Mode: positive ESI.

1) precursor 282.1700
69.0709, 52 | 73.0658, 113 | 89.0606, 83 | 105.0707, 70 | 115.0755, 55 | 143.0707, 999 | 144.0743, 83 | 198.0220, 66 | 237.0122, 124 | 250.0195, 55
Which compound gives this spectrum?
C15H24NO4+; most likely C15H20O4 as [M+NH4]+. No structure assigned. Confidence 0.93. tR 11.4 min.
Fragment ions: 69.0709: C5H9+; 73.0658: C4H9O+; 105.0707: C8H9+; 115.0755: C6H11O2+

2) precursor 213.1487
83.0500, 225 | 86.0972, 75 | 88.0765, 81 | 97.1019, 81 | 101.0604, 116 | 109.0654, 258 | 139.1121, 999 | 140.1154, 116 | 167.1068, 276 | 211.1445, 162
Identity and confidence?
C12H21O3+; most likely C12H20O3 as [M+H]+. No structure assigned. Confidence 0.96. tR 11.1 min.
Fragment ions: 83.0500: C5H7O+; 97.1019: C7H13+; 101.0604: C5H9O2+; 109.0654: C7H9O+; 139.1121: C9H15O+ loss of C3H6O2; 167.1068: C10H15O2+ loss of C2H6O

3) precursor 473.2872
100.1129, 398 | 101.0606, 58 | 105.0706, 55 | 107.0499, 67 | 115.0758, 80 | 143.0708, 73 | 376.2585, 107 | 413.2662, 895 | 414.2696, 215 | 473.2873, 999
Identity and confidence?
C26H42NaO6+; most likely C26H42O6 as [M+Na]+. No structure assigned. Likely class: Steroids and steroid derivatives. Confidence 0.93. tR 11.5 min.
Fragment ions: 101.0606: C5H9O2+; 105.0706: C8H9+; 107.0499: C7H7O+; 115.0758: C6H11O2+; 413.2662: C24H38NaO4+ loss of C2H4O2; 473.2873: C26H42NaO6+ (precursor)

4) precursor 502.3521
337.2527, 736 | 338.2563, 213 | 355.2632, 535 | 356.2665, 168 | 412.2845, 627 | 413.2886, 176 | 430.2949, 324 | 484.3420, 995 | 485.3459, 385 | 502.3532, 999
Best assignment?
Composition C30H48NO5+; not identified further. Confidence 0.91. tR 10.8 min.
Fragment ions: 337.2527: C24H33O+; 355.2632: C24H35O2+; 412.2845: C26H38NO3+ loss of C4H10O2; 430.2949: C26H40NO4+ loss of C4H8O; 484.3420: C30H46NO4+ loss of H2O; 502.3532: C30H48NO5+ (precursor)

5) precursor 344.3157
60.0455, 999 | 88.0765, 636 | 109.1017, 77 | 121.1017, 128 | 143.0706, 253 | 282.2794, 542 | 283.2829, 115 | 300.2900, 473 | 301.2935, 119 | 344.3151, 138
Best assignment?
Composition C20H42NO3+; not identified further. Confidence 0.98. tR 10.9 min.
Fragment ions: 60.0455: C2H6NO+; 88.0765: C4H10NO+; 109.1017: C8H13+; 121.1017: C9H13+; 282.2794: C18H36NO+ loss of C2H6O2; 300.2900: C18H38NO2+ loss of C2H4O; 344.3151: C20H42NO3+ (precursor)
Chance of each structure for C20H41NO3 [M+H]+: 4-(hydroxymethyl)-2-methyl-6-tetradecyl-1,3-oxazinan-5-ol, CCCCCCCCCCCCCCC1OC(C)NC(CO)C1O, p=0.39; something else, p=0.61

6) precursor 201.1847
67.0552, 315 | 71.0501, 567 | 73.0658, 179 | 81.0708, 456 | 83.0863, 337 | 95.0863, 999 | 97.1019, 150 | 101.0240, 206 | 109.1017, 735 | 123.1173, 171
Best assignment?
Composition C12H25O2+; not identified further. Confidence 1.00. tR 11.5 min.
Fragment ions: 67.0552: C5H7+; 71.0501: C4H7O+; 73.0658: C4H9O+; 81.0708: C6H9+; 83.0863: C6H11+; 95.0863: C7H11+; 97.1019: C7H13+; 109.1017: C8H13+ loss of C4H12O2; 123.1173: C9H15+ loss of C3H10O2

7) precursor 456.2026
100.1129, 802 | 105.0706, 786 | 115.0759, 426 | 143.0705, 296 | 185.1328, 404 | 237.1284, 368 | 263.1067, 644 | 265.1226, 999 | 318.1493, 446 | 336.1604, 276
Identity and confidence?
Composition C25H30NO7+; not identified further. Confidence 0.96. tR 11.3 min.
Fragment ions: 100.1129: C6H14N+; 105.0706: C8H9+; 115.0759: C6H11O2+; 185.1328: C14H17+; 237.1284: C17H17O+; 263.1067: C18H15O2+; 265.1226: C18H17O2+; 318.1493: C21H20NO2+; 336.1604: C21H22NO3+

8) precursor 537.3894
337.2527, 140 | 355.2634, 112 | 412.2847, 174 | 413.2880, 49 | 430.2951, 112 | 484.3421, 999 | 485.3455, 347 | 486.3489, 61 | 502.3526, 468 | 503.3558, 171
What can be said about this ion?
C30H53N2O6+; most likely C30H49NO6 as [M+NH4]+. No structure assigned. Likely class: Steroids and steroid derivatives. Confidence 0.92. tR 10.8 min.
Fragment ions: 412.2847: C23H40O6+•; 484.3421: C30H46NO4+ loss of 2 H2O + NH3; 502.3526: C30H48NO5+ loss of H2O + NH3

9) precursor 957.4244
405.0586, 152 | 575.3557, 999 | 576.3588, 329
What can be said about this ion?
Not annotated. tR 11.5 min.

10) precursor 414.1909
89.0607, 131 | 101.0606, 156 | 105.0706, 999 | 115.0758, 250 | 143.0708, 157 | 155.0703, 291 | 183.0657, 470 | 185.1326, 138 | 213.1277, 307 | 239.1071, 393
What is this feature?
C23H28NO6+; most likely C23H27NO6 as [M+H]+. No structure assigned. Confidence 0.83. tR 10.9 min.
Fragment ions: 101.0606: C5H9O2+; 105.0706: C8H9+; 115.0758: C6H11O2+; 155.0703: C8H11O3+; 183.0657: C9H11O4+; 185.1326: C14H17+; 213.1277: C15H17O+; 239.1071: C16H15O2+

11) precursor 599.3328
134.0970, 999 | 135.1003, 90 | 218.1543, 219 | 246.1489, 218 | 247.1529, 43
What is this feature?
Unknown. tR 11.6 min.

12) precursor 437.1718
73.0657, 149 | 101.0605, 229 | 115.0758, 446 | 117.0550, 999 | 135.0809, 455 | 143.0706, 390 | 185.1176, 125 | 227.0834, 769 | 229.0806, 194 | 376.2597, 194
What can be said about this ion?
C23H30ClO6+; most likely C23H29ClO6 as [M+H]+. No structure assigned. Likely class: Benzene and substituted derivatives. Confidence 0.98. tR 10.8 min.
Fragment ions: 73.0657: C4H9O+; 101.0605: C5H9O2+; 115.0758: C6H11O2+; 117.0550: C5H9O3+; 135.0809: C9H11O+; 185.1176: C10H17O3+; 227.0834: C12H16ClO2+
Chance of each structure for C23H29ClO6 [M+H]+: CC(=O)OC(CO)COc1ccc(C(C)(C)c2ccc(OCC(O)CCl)cc2)cc1, p=0.09; CC(=O)OCC(O)COc1ccc(C(C)(C)c2ccc(OCC(O)CCl)cc2)cc1 (in silico), p=0.07; something else, p=0.84

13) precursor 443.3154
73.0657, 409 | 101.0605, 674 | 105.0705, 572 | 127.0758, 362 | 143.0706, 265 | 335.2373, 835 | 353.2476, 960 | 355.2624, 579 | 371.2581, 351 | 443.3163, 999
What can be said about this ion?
Composition C28H43O4+; not identified further. Likely class: Steroids and steroid derivatives. Confidence 0.98. tR 11.0 min.
Fragment ions: 73.0657: C4H9O+; 101.0605: C5H9O2+; 105.0705: C8H9+; 127.0758: C7H11O2+; 353.2476: C24H33O2+ loss of C4H10O2; 355.2624: C24H35O2+ loss of C4H8O2; 371.2581: C24H35O3+ loss of C4H8O; 443.3163: C28H43O4+ (precursor)
Chance of each structure for C28H46O6 [M+H-2H2O]+: CC(CCC(=O)OCC=CCO)C1CCC2C3C(O)CC4CC(O)CCC4(C)C3CC(O)C12C, p=0.14; something else, p=0.86

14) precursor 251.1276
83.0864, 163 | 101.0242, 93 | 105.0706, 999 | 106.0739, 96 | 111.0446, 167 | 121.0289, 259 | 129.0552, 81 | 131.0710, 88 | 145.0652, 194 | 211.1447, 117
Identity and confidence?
C14H19O4+; most likely C14H18O4 as [M+H]+. No structure assigned. Confidence 0.91. tR 11.6 min.
Fragment ions: 83.0864: C6H11+; 101.0242: C4H5O3+; 105.0706: C8H9+; 111.0446: C6H7O2+; 121.0289: C7H5O2+; 129.0552: C6H9O3+; 131.0710: C6H11O3+; 145.0652: C10H9O+
Chance of each structure for C14H18O4 [M+H]+: 6-oxo-6-(2-phenylethoxy)hexanoic acid, O=C(O)CCCCC(=O)OCCc1ccccc1 (in silico), p=0.10; phenethyl 5-hydroxy-4-oxohexanoate, CC(O)C(=O)CCC(=O)OCCc1ccccc1, p=0.06; something else, p=0.84

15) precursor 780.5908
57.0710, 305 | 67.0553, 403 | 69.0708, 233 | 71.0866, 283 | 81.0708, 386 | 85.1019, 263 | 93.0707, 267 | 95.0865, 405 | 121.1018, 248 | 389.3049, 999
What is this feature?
Composition C45H83NO7P+; not identified further. Likely class: Glycerophospholipids. Confidence 0.96. tR 11.1 min.
Fragment ions: 57.0710: C4H9+; 67.0553: C5H7+; 69.0708: C5H9+; 71.0866: C5H11+; 81.0708: C6H9+; 85.1019: C6H13+; 93.0707: C7H9+; 95.0865: C7H11+; 121.1018: C9H13+; 389.3049: C25H41O3+

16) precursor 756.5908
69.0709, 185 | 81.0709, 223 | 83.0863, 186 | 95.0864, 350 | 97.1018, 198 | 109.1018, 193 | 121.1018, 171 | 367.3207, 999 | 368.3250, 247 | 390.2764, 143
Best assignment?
C43H83NO7P+; most likely C43H82NO7P as [M+H]+. No structure assigned. Likely class: Glycerophospholipids. Confidence 0.98. tR 11.1 min.
Fragment ions: 69.0709: C5H9+; 81.0709: C6H9+; 83.0863: C6H11+; 95.0864: C7H11+; 97.1018: C7H13+; 109.1018: C8H13+; 121.1018: C9H13+; 367.3207: C23H43O3+; 390.2764: C20H41NO4P+

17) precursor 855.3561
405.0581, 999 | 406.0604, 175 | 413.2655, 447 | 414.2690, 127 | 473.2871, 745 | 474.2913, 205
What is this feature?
Unassigned. tR 11.5 min.

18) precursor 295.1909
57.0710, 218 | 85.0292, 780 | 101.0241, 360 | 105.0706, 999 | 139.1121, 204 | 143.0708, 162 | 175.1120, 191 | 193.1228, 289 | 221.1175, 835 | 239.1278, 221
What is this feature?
C17H27O4+; most likely C17H26O4 as [M+H]+. No structure assigned. Confidence 0.94. tR 11.2 min.
Fragment ions: 57.0710: C4H9+; 85.0292: C4H5O2+; 101.0241: C4H5O3+; 105.0706: C8H9+; 139.1121: C9H15O+; 175.1120: C12H15O+; 193.1228: C12H17O2+; 221.1175: C13H17O3+ loss of C4H10O; 239.1278: C13H19O4+ loss of C4H8

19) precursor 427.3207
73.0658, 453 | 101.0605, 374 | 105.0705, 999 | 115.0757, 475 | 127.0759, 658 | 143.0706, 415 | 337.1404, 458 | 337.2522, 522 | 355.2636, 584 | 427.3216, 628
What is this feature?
Composition C28H43O3+; not identified further. Likely class: Steroids and steroid derivatives. Confidence 0.99. tR 10.7 min.
Fragment ions: 73.0658: C4H9O+; 101.0605: C5H9O2+; 105.0705: C8H9+; 115.0757: C6H11O2+; 127.0759: C7H11O2+; 337.2522: C24H33O+ loss of C4H10O2; 355.2636: C24H35O2+ loss of C4H8O; 427.3216: C28H43O3+ (precursor)

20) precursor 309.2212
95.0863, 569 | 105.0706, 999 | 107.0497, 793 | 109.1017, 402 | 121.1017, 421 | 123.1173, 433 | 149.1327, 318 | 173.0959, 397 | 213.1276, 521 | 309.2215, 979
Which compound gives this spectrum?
Composition C22H29O+; not identified further. Confidence 0.93. tR 11.6 min.
Fragment ions: 95.0863: C7H11+; 105.0706: C8H9+; 107.0497: C7H7O+; 109.1017: C8H13+; 121.1017: C9H13+; 123.1173: C9H15+; 149.1327: C11H17+; 173.0959: C12H13O+; 213.1276: C15H17O+ loss of C7H12; 309.2215: C22H29O+ (precursor)

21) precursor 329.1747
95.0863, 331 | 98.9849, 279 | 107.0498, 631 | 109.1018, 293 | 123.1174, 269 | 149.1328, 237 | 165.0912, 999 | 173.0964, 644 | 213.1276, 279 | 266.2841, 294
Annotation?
Composition C20H25O4+; not identified further. Confidence 1.00. tR 11.6 min.
Fragment ions: 95.0863: C7H11+; 107.0498: C7H7O+; 109.1018: C8H13+; 123.1174: C9H15+; 149.1328: C11H17+; 165.0912: C10H13O2+; 173.0964: C12H13O+; 213.1276: C15H17O+

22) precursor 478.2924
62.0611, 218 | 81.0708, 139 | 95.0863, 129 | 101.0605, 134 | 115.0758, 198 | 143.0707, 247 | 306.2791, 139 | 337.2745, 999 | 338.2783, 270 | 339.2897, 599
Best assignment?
[M+H]+ of LPE 18:2, C23H44NO7P (rule-based lipid annotation). tR 11.5 min.
Fragment ions: 62.0611: C2H8NO+; 81.0708: C6H9+; 95.0863: C7H11+; 101.0605: C5H9O2+; 115.0758: C6H11O2+; 306.2791: C20H36NO+; 337.2745: C21H37O3+; 339.2897: C21H39O3+

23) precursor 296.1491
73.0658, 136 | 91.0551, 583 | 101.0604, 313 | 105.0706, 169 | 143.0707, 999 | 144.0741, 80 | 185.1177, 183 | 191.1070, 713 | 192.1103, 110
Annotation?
C15H22NO5+; most likely C15H18O5 as [M+NH4]+. No structure assigned. Confidence 0.97. tR 11.0 min.
Fragment ions: 73.0658: C4H9O+; 91.0551: C7H7+; 101.0604: C5H9O2+; 105.0706: C8H9+; 185.1177: C10H17O3+; 191.1070: C12H15O2+

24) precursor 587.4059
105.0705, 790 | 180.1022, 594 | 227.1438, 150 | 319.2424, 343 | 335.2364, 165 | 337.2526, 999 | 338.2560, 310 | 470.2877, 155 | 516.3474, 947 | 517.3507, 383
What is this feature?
C34H55N2O6+; most likely C34H51NO6 as [M+NH4]+. No structure assigned. Likely class: Steroids and steroid derivatives. Confidence 0.96. tR 11.6 min.
Fragment ions: 105.0705: C8H9+; 180.1022: C10H14NO2+; 227.1438: C16H19O+; 319.2424: C24H31+; 337.2526: C24H33O+; 516.3474: C34H46NO3+ loss of H9NO3
Chance of each structure for C34H51NO6 [M+NH4]+: COC(=O)C(Cc1ccccc1)NC(=O)CCC(C)C1CCC2C3C(O)CC4CC(O)CCC4(C)C3CC(O)C12C, p=0.06; CC(CCC(=O)NCC(=O)OCCc1ccccc1)C1CCC2C3C(O)CC4CC(O)CCC4(C)C3CC(O)C12C (in silico), p=0.05; something else, p=0.89

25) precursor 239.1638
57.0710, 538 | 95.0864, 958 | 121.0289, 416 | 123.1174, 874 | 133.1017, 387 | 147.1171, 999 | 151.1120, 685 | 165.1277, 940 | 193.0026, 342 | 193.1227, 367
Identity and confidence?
C14H23O3+; most likely C14H22O3 as [M+H]+. No structure assigned. Confidence 0.95. tR 10.8 min.
Fragment ions: 57.0710: C4H9+; 95.0864: C7H11+; 121.0289: C7H5O2+; 123.1174: C9H15+; 133.1017: C10H13+; 147.1171: C11H15+ loss of C3H8O3; 151.1120: C10H15O+ loss of C4H8O2; 165.1277: C11H17O+ loss of C3H6O2; 193.1227: C12H17O2+ loss of C2H6O

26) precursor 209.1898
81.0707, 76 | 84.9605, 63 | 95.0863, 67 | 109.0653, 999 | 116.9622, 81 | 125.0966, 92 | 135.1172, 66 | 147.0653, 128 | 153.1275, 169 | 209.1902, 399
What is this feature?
Composition C14H25O+; not identified further. Confidence 1.00. tR 10.9 min.
Fragment ions: 81.0707: C6H9+; 95.0863: C7H11+; 109.0653: C7H9O+; 125.0966: C8H13O+ loss of C6H12; 135.1172: C10H15+ loss of C4H10O; 153.1275: C10H17O+ loss of C4H8; 209.1902: C14H25O+ (precursor)

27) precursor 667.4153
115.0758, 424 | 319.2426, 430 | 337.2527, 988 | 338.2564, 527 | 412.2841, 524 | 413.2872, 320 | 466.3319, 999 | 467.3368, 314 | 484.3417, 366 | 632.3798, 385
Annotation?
C35H59N2O10+; most likely C35H55NO10 as [M+NH4]+. No structure assigned. Likely class: Steroids and steroid derivatives. Confidence 0.94. tR 10.9 min.
Fragment ions: 115.0758: C6H11O2+; 319.2426: C24H31+; 337.2527: C24H33O+; 338.2564: C16H36NO6+; 413.2872: C18H41N2O8+; 466.3319: C27H46O6+•; 632.3798: C35H54NO9+ loss of H2O + NH3

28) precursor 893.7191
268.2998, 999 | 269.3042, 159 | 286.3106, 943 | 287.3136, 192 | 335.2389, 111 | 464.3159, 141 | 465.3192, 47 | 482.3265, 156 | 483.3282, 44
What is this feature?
No annotation. tR 11.5 min.

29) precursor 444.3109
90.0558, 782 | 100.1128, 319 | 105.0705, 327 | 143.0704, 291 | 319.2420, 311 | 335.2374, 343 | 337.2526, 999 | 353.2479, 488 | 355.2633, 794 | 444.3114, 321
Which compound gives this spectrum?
Composition C27H42NO4+; not identified further. Likely class: Steroids and steroid derivatives. Confidence 1.00. tR 11.4 min.
Fragment ions: 90.0558: C3H8NO2+; 100.1128: C6H14N+; 105.0705: C8H9+; 319.2420: C24H31+; 335.2374: C24H31O+; 337.2526: C24H33O+; 353.2479: C24H33O2+ loss of C3H9NO2; 355.2633: C24H35O2+ loss of C3H7NO2; 444.3114: C27H42NO4+ (precursor)

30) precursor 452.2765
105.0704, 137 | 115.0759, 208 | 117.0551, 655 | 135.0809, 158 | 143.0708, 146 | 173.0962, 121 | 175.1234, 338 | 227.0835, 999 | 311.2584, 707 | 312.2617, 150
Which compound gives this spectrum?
lysophosphatidylethanolamine; LPE 16:1; C21H42NO7P; [M+H]+. tR 10.8 min.
Fragment ions: 105.0704: C8H9+; 115.0759: C6H11O2+; 117.0551: C5H9O3+; 135.0809: C9H11O+; 173.0962: C12H13O+; 227.0835: C11H16O3P+; 311.2584: C19H35O3+

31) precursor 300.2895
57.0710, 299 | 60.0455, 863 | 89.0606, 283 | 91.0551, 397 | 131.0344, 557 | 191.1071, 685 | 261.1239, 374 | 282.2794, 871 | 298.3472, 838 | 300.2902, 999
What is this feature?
Composition C18H38NO2+; not identified further. Confidence 0.99. tR 10.9 min.
Fragment ions: 57.0710: C4H9+; 60.0455: C2H6NO+; 91.0551: C7H7+; 282.2794: C18H36NO+ loss of H2O; 300.2902: C18H38NO2+ (precursor)
Chance of each structure for C18H37NO2 [M+H]+: 3-dehydro-sphinganine, CCCCCCCCCCCCCCCC(=O)C(N)CO, p=0.08; something else, p=0.92

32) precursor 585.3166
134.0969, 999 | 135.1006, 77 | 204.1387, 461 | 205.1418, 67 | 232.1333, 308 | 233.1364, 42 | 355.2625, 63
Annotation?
No confident match or formula. tR 10.8 min.

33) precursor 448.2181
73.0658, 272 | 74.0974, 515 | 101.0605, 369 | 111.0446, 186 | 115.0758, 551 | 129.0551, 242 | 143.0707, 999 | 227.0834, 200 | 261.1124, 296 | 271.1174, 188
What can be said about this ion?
Composition C20H34NO10+; not identified further. Confidence 0.93. tR 11.1 min.
Fragment ions: 73.0658: C4H9O+; 101.0605: C5H9O2+; 111.0446: C6H7O2+; 115.0758: C6H11O2+; 129.0551: C6H9O3+; 271.1174: C13H19O6+

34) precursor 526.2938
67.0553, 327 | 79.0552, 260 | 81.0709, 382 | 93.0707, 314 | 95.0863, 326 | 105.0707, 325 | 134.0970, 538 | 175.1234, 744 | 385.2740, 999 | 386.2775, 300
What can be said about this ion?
lysophosphatidylethanolamine; LPE 22:6; C27H44NO7P; [M+H]+. tR 11.3 min.
Fragment ions: 67.0553: C5H7+; 79.0552: C6H7+; 81.0709: C6H9+; 93.0707: C7H9+; 95.0863: C7H11+; 105.0707: C8H9+; 134.0970: C9H12N+

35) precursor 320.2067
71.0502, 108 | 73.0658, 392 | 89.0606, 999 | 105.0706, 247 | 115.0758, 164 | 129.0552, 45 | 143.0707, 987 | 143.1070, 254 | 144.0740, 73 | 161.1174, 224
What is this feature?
C15H30NO6+; most likely C15H26O6 as [M+NH4]+. No structure assigned. Confidence 0.94. tR 11.0 min.
Fragment ions: 71.0502: C4H7O+; 73.0658: C4H9O+; 89.0606: C4H9O2+; 105.0706: C8H9+; 115.0758: C6H11O2+; 129.0552: C6H9O3+; 143.1070: C8H15O2+; 161.1174: C8H17O3+

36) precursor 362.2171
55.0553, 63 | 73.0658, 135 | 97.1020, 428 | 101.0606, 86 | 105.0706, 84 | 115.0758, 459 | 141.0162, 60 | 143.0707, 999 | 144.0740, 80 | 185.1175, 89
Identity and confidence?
C17H32NO7+; most likely C17H28O7 as [M+NH4]+. No structure assigned. Confidence 0.94. tR 11.6 min.
Fragment ions: 55.0553: C4H7+; 73.0658: C4H9O+; 97.1020: C7H13+; 101.0606: C5H9O2+; 105.0706: C8H9+; 115.0758: C6H11O2+; 185.1175: C10H17O3+

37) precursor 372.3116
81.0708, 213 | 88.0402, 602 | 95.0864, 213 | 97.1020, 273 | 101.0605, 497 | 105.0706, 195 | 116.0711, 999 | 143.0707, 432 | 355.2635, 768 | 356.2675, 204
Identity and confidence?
Composition C21H42NO4+; not identified further. Confidence 0.98. tR 11.2 min.
Fragment ions: 81.0708: C6H9+; 88.0402: C3H6NO2+; 95.0864: C7H11+; 97.1020: C7H13+; 101.0605: C5H9O2+; 105.0706: C8H9+; 116.0711: C5H10NO2+

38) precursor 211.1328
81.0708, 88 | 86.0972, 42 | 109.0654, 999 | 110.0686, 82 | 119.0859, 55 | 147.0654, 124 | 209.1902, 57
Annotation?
Composition C12H19O3+; not identified further. Confidence 1.00. tR 11.0 min.
Fragment ions: 81.0708: C6H9+; 109.0654: C7H9O+; 119.0859: C9H11+ loss of C3H8O3

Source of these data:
Source: Fusarium fujikuroi
Instrument: Q Exactive
Study design: Fusarium fujikuroi was grown in high- or low-nitrogen ICI medium, with or without conditioned medium from Ralstonia solanacearum GMI1000 or its ralsolamycin-deficient ΔrmyA mutant. The study asks how the bacterial lipopeptide ralsolamycin changes fungal secondary metabolite production.
Material: culture extract
Treatment: conditioned medium of R. solanacearum ΔrmyA mutant (no ralsolamycin)
Medium: high-nitrogen ICI medium (60 mM NH4NO3)
Title: Fusarium
Accession: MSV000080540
